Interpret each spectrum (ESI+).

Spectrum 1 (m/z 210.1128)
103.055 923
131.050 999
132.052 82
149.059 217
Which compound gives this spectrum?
Ion formula C11H16NO3+; adduct and structure open. Retention time: 0.4 min.
Assigned peaks: 103.055 C8H7+ (loss of C3H9NO3); 131.050 C9H7O+ (loss of C2H9NO2)
Possible structures for C11H12O3 [M+NH4]+ (probability): 0.12 1-hydroxyethyl (E)-3-phenylprop-2-enoate, CC(O)OC(=O)C=Cc1ccccc1; 0.88 other

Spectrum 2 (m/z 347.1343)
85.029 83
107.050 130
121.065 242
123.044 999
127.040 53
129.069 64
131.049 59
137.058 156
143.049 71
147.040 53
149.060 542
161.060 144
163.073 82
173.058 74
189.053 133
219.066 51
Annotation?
Ion formula C15H23O9+; adduct and structure open. Retention time: 0.5 min.
Assigned peaks: 85.029 C4H5O2+; 107.050 C7H7O+; 121.065 C8H9O+; 123.044 C7H7O2+; 127.040 C6H7O3+; 131.049 C9H7O+; 143.049 C10H7O+; 149.060 C9H9O2+ (loss of C6H14O7); 161.060 C10H9O2+ (loss of C5H14O7); 219.066 C12H11O4+ (loss of C3H12O5)

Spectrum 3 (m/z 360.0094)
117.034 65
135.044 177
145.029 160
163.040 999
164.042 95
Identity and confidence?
Unknown. Retention time: 0.7 min.

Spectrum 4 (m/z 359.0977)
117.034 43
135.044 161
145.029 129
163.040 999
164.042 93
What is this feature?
Likely formula C15H18O10 ([M+H]+, ion C15H19O10+). Retention time: 0.7 min.
Assigned peaks: 117.034 C8H5O+; 135.044 C8H7O2+; 145.029 C9H5O2+; 163.040 C9H7O3+ (loss of C6H12O7)
Possible structures for C15H18O10 [M+H]+ (probability): 0.11 O=C(C=Cc1ccc(O)c(O)c1)OC(C(=O)O)C(O)C(O)C(O)CO (in silico); 0.09 O=C(C=Cc1ccc(O)c(O)c1)OC(=O)C(O)C(O)C(O)C(O)CO; 0.06 O=C(C=Cc1ccc(O)c(O)c1)OCC(O)C(O)C(O)C(O)C(=O)O (in silico); 0.03 O=C(C=Cc1ccc(O)c(O)c1)OOCC1OC(O)C(O)C(O)C1O; 0.71 other

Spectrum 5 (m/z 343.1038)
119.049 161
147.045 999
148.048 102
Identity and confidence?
Likely formula C15H18O9 ([M+H]+, ion C15H19O9+). Retention time: 1.7 min.
Assigned peaks: 119.049 C8H7O+; 147.045 C9H7O2+ (loss of C6H12O7)

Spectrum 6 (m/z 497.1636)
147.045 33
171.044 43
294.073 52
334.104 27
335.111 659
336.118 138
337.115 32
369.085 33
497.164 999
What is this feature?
Putatively 4-Allyl-o-phenylenebis(beta-D-glucopyranoside) (C21H30O12, [M+Na]+): C(O)C1OC(Oc2ccc(CC=C)cc2OC2OC(CO)C(O)C(O)C2O)C(O)C(O)C1O Isomers are not excluded. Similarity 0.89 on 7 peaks. Retention time: 3.4 min.
Assigned peaks: 171.044 C11H7O2+; 335.111 C15H20NaO7+ (loss of C6H10O5); 336.118 C15H21NaO7+•; 497.164 precursor

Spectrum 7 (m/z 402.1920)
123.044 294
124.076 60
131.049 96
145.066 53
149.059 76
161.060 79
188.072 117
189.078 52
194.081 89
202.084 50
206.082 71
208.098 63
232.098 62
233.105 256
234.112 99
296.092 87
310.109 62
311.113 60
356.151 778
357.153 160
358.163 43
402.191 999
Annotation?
Likely formula C22H27NO6 ([M+H]+, ion C22H28NO6+). Retention time: 3.5 min.
Assigned peaks: 123.044 C7H7O2+; 124.076 C7H10NO+; 145.066 C10H9O+; 161.060 C10H9O2+; 188.072 C11H10NO2+; 194.081 C10H12NO3+; 206.082 C11H12NO3+ (loss of C11H16O3); 208.098 C11H14NO3+ (loss of C11H14O3); 232.098 C13H14NO3+ (loss of C9H14O3); 233.105 C13H15NO3+•; 356.151 C20H22NO5+ (loss of C2H6O); 402.191 precursor

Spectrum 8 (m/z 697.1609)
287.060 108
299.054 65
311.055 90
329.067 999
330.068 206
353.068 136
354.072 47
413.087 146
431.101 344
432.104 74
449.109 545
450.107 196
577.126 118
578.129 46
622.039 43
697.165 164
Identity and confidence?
Likely formula C30H32O19 ([M+H]+, ion C30H33O19+). Retention time: 3.6 min.
Assigned peaks: 311.055 C17H11O6+; 329.067 C17H13O7+; 353.068 C19H13O7+; 413.087 C21H17O9+; 449.109 C21H21O11+; 697.165 precursor
Possible structures for C30H32O19 [M+H]+ (probability): 0.15 O=C(O)CC(=O)OCC1OC(OC2C(c3c(O)cc(O)c4c(=O)cc(-c5ccc(O)c(O)c5)oc34)OC(CO)C(O)C2O)C(O)C(O)C1O (in silico); 0.85 other

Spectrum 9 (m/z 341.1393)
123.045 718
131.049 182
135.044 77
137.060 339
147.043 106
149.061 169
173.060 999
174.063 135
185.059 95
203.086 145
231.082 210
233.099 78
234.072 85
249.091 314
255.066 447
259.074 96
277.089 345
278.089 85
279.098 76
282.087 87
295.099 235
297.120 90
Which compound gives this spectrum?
Ion formula C20H21O5+; adduct and structure open. Retention time: 4.2 min.
Assigned peaks: 123.045 C7H7O2+; 131.049 C9H7O+; 135.044 C8H7O2+; 137.060 C8H9O2+; 149.061 C9H9O2+ (loss of C11H12O3); 173.060 C11H9O2+ (loss of C9H12O3); 203.086 C16H11+ (loss of C4H10O5); 231.082 C17H11O+ (loss of C3H10O4); 255.066 C15H11O4+ (loss of C5H10O)

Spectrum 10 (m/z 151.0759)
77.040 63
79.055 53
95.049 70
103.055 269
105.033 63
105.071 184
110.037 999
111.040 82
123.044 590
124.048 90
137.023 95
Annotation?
Ion formula C9H11O2+; adduct and structure open. Likely class: Phenols. Retention time: 4.3 min.
Assigned peaks: 79.055 C6H7+ (loss of C3H4O2); 95.049 C6H7O+ (loss of C3H4O); 103.055 C8H7+ (loss of CH4O2); 105.033 C7H5O+ (loss of C2H6O); 105.071 C8H9+ (loss of CH2O2); 110.037 C6H6O2+•; 123.044 C7H7O2+ (loss of C2H4)

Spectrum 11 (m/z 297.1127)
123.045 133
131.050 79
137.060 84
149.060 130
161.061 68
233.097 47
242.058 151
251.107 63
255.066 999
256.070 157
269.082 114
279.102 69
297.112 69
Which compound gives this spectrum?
Ion formula C18H17O4+; adduct and structure open. Retention time: 4.4 min.
Assigned peaks: 123.045 C7H7O2+ (loss of C11H10O2); 131.050 C9H7O+ (loss of C9H10O3); 137.060 C8H9O2+ (loss of C10H8O2); 149.060 C9H9O2+ (loss of C9H8O2); 161.061 C10H9O2+ (loss of C8H8O2); 233.097 C17H13O+ (loss of CH2O2 + H2O); 242.058 C14H10O4+•; 251.107 C17H15O2+ (loss of CH2O2); 255.066 C15H11O4+ (loss of C3H6); 269.082 C16H13O4+ (loss of C2H4); 279.102 C18H15O3+ (loss of H2O); 297.112 precursor

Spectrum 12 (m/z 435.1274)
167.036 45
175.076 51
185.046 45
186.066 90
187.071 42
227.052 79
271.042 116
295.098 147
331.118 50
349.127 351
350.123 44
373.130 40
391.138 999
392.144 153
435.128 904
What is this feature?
Likely formula C19H24O10 ([M+Na]+, ion C19H24NaO10+). Retention time: 4.5 min.
Assigned peaks: 175.076 C11H11O2+; 185.046 C8H9O5+; 295.098 C18H15O4+ (loss of CH9NaO6); 331.118 C18H19O6+ (loss of CH5NaO4); 349.127 C16H22NaO7+ (loss of C3H2O3); 391.138 C18H24NaO8+ (loss of CO2); 435.128 precursor
Possible structures for C19H24O10 [M+Na]+ (probability): 0.45 C=CCc1ccc(OC2OC(COC(=O)CC(=O)O)C(O)C(O)C2O)c(OC)c1; 0.55 other

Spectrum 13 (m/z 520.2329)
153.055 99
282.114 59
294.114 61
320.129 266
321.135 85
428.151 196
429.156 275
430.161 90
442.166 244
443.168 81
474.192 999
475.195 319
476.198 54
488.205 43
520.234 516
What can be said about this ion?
Likely formula C30H33NO7 ([M+H]+, ion C30H34NO7+). Retention time: 4.6 min.
Assigned peaks: 153.055 C8H9O3+; 282.114 C17H16NO3+; 294.114 C18H16NO3+; 320.129 C20H18NO3+; 321.135 C17H21O6+ (loss of C13H13NO); 442.166 C27H24NO5+ (loss of C3H10O2); 474.192 C28H28NO6+ (loss of C2H6O); 520.234 precursor
Possible structures for C30H33NO7 [M+H]+ (probability): 0.11 CCOC1c2c(cc3c4c2CCc2c(OC)cc(O)c(c2-4)CN3C)OCC1c1cc(OC)c(O)c(OC)c1 (in silico); 0.04 CCOCC1c2c(cc3c4c2CCc2c(OC)cc(O)c(c2-4)CN3)OCC1c1cc(OC)c(O)c(OC)c1 (in silico); 0.85 other

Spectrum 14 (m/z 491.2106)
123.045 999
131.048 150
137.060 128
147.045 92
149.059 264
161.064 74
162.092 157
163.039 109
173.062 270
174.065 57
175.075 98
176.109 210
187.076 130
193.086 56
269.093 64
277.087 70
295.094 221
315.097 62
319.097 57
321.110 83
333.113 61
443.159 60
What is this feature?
Not annotated. Retention time: 4.6 min.

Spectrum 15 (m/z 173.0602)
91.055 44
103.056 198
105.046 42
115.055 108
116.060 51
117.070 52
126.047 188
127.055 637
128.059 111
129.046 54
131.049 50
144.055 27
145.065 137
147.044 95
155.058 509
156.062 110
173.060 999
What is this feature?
Ion formula C11H9O2+; adduct and structure open. Retention time: 4.7 min.
Assigned peaks: 91.055 C7H7+ (loss of C4H2O2); 115.055 C9H7+ (loss of C2H2O2); 117.070 C9H9+ (loss of C2O2); 126.047 C10H6+•; 127.055 C10H7+ (loss of CH2O2); 131.049 C9H7O+ (loss of C2H2O); 145.065 C10H9O+ (loss of CO); 147.044 C9H7O2+ (loss of C2H2); 173.060 precursor

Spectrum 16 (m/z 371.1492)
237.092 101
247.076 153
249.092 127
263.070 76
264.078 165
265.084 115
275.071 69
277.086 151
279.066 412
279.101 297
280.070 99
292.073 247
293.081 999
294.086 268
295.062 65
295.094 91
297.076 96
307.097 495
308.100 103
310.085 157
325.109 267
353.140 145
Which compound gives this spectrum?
Likely formula C21H22O6 ([M+H]+, ion C21H23O6+). Retention time: 4.7 min.
Assigned peaks: 237.092 C16H13O2+ (loss of C5H10O4); 249.092 C17H13O2+ (loss of C4H10O4); 264.078 C17H12O3+•; 275.071 C18H11O3+ (loss of C3H12O3); 277.086 C18H13O3+ (loss of C3H10O3); 292.073 C18H12O4+•; 293.081 C18H13O4+ (loss of C3H10O2); 297.076 C17H13O5+ (loss of C4H10O); 307.097 C19H15O4+ (loss of C2H8O2); 310.085 C18H14O5+•; 325.109 C19H17O5+ (loss of C2H6O); 353.140 C21H21O5+ (loss of H2O)

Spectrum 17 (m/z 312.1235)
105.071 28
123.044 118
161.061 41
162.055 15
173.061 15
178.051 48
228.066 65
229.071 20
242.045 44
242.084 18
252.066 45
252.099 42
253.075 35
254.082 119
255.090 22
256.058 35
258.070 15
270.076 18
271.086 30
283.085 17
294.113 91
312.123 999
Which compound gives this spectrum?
Best ion formula, uncertain: C18H18NO4+. Retention time: 4.9 min.
Assigned peaks: 105.071 C8H9+; 123.044 C7H7O2+ (loss of C11H11NO2); 161.061 C10H9O2+ (loss of C8H9NO2); 162.055 C9H8NO2+ (loss of C9H10O2); 173.061 C11H9O2+ (loss of C7H9NO2); 178.051 C9H8NO3+ (loss of C9H10O); 228.066 C13H10NO3+ (loss of C5H8O); 242.045 C13H8NO4+ (loss of C5H10); 252.066 C15H10NO3+ (loss of C3H8O); 254.082 C15H12NO3+ (loss of C3H6O); 255.090 C15H13NO3+•; 270.076 C15H12NO4+ (loss of C3H6); 283.085 C16H13NO4+•; 294.113 C18H16NO3+ (loss of H2O); 312.123 precursor

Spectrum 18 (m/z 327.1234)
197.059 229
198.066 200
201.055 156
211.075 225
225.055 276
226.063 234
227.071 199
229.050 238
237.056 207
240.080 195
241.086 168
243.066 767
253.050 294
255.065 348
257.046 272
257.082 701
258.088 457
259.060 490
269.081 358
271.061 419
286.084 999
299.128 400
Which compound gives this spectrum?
Ion formula C19H19O5+; adduct and structure open. Retention time: 5.1 min.
Assigned peaks: 201.055 C12H9O3+ (loss of C7H10O2); 211.075 C14H11O2+ (loss of C5H8O3); 225.055 C14H9O3+ (loss of C5H10O2); 226.063 C14H10O3+•; 227.071 C14H11O3+ (loss of C5H8O2); 229.050 C13H9O4+ (loss of C6H10O); 237.056 C15H9O3+ (loss of C4H10O2); 240.080 C15H12O3+•; 241.086 C15H13O3+ (loss of C4H6O2); 243.066 C14H11O4+ (loss of C5H8O); 253.050 C15H9O4+ (loss of C4H10O); 255.065 C15H11O4+ (loss of C4H8O); 257.046 C14H9O5+ (loss of C5H10); 257.082 C15H13O4+ (loss of C4H6O); 259.060 C14H11O5+ (loss of C5H8); 271.061 C15H11O5+ (loss of C4H8); 286.084 C16H14O5+•; 299.128 C18H19O4+ (loss of CO)

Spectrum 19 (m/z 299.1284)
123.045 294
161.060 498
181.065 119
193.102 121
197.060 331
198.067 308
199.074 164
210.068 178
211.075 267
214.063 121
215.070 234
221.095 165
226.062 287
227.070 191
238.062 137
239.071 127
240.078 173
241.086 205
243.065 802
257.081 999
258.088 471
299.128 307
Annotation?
Ion formula C18H19O4+; adduct and structure open. Retention time: 5.1 min.
Assigned peaks: 123.045 C7H7O2+ (loss of C11H12O2); 161.060 C10H9O2+ (loss of C8H10O2); 181.065 C13H9O+ (loss of C5H10O3); 193.102 C15H13+ (loss of C3H6O4); 197.060 C13H9O2+ (loss of C5H10O2); 198.067 C13H10O2+•; 210.068 C14H10O2+•; 214.063 C13H10O3+•; 215.070 C13H11O3+ (loss of C5H8O); 226.062 C14H10O3+•; 239.071 C15H11O3+ (loss of C3H8O); 240.078 C15H12O3+•; 241.086 C15H13O3+ (loss of C3H6O); 243.065 C14H11O4+ (loss of C4H8); 257.081 C15H13O4+ (loss of C3H6); 299.128 precursor

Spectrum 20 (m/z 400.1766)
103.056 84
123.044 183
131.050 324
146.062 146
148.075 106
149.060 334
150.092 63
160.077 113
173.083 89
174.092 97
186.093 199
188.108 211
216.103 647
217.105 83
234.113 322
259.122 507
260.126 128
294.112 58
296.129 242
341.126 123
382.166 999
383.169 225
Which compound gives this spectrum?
Best ion formula, uncertain: C22H26NO6+. Retention time: 5.2 min.
Assigned peaks: 103.056 C8H7+; 123.044 C7H7O2+; 131.050 C9H7O+; 148.075 C9H10NO+; 149.060 C9H9O2+; 150.092 C9H12NO+; 160.077 C10H10NO+; 174.092 C11H12NO+; 186.093 C12H12NO+; 188.108 C12H14NO+; 216.103 C13H14NO2+ (loss of C9H12O4); 234.113 C13H16NO3+ (loss of C9H10O3); 259.122 C15H17NO3+•; 296.129 C18H18NO3+ (loss of C4H8O3); 341.126 C19H19NO5+•; 382.166 C22H24NO5+ (loss of H2O)

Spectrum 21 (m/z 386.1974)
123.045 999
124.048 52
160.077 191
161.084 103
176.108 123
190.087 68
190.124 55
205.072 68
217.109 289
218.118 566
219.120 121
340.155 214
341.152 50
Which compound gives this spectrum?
Ion formula C22H28NO5+; adduct and structure open. Retention time: 5.3 min.
Assigned peaks: 123.045 C7H7O2+; 160.077 C10H10NO+; 161.084 C10H11NO+•; 176.108 C11H14NO+; 190.087 C11H12NO2+ (loss of C11H16O3); 190.124 C12H16NO+ (loss of C10H12O4); 218.118 C13H16NO2+ (loss of C9H12O3); 340.155 C20H22NO4+ (loss of C2H6O)

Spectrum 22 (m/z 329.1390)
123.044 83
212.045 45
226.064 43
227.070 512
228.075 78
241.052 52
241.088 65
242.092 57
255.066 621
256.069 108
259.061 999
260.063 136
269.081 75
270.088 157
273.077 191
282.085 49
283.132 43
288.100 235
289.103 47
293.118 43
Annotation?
Likely formula C19H20O5 ([M+H]+, ion C19H21O5+). Retention time: 5.3 min.
Assigned peaks: 123.044 C7H7O2+; 227.070 C14H11O3+ (loss of C5H10O2); 255.066 C15H11O4+ (loss of C4H10O); 259.061 C14H11O5+ (loss of C5H10); 273.077 C15H13O5+ (loss of C4H8); 288.100 C16H16O5+•; 293.118 C19H17O3+ (loss of 2 H2O)

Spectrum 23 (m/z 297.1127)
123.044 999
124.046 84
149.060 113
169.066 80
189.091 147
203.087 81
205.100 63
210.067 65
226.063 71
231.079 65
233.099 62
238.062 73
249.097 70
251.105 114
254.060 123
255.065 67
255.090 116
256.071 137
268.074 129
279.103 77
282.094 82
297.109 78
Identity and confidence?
Ion formula C18H17O4+; adduct and structure open. Retention time: 5.4 min.
Assigned peaks: 123.044 C7H7O2+ (loss of C11H10O2); 149.060 C9H9O2+ (loss of C9H8O2); 189.091 C12H13O2+ (loss of C6H4O2); 203.087 C16H11+ (loss of C2H6O4); 255.065 C15H11O4+ (loss of C3H6); 268.074 C16H12O4+•; 279.103 C18H15O3+ (loss of H2O)

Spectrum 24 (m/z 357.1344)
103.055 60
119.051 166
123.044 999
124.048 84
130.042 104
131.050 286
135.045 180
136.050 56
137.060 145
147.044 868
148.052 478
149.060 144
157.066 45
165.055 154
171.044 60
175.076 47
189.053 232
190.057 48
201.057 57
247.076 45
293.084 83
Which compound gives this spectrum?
Ion formula C20H21O6+; adduct and structure open. Retention time: 5.5 min.
Assigned peaks: 103.055 C8H7+; 123.044 C7H7O2+; 130.042 C9H6O+•; 131.050 C9H7O+; 135.045 C8H7O2+; 137.060 C8H9O2+; 147.044 C9H7O2+; 148.052 C9H8O2+•; 149.060 C9H9O2+; 157.066 C11H9O+; 165.055 C9H9O3+ (loss of C11H12O3); 175.076 C11H11O2+ (loss of C9H10O4); 247.076 C17H11O2+ (loss of C3H10O4)

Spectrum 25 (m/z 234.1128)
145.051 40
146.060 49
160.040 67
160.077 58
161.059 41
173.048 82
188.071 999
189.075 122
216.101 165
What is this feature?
Likely formula C13H15NO3 ([M+H]+, ion C13H16NO3+). Retention time: 5.5 min.
Assigned peaks: 146.060 C9H8NO+ (loss of C4H8O2); 160.040 C9H6NO2+ (loss of C4H10O); 160.077 C10H10NO+ (loss of C3H6O2); 188.071 C11H10NO2+ (loss of C2H6O)
Possible structures for C13H15NO3 [M+H]+ (probability): 0.15 Mecarbinate, CCOC(=O)c1c(C)n(C)c2ccc(O)cc12; 0.07 ethyl 3-(5-hydroxy-1H-indol-3-yl)propanoate, CCOC(=O)CCc1c[nH]c2ccc(O)cc12; 0.05 ethyl (Z)-4-(4-methylanilino)-4-oxobut-2-enoate, CCOC(=O)C=CC(=O)Nc1ccc(C)cc1; 0.73 other

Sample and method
Source given for the study: food metagenome
Instrument: maXis
Preparation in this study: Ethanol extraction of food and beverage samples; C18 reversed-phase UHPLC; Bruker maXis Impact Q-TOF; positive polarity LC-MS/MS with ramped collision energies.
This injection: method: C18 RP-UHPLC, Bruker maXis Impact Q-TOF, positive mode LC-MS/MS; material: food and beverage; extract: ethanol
Project: Global Foodomics dataset 3500
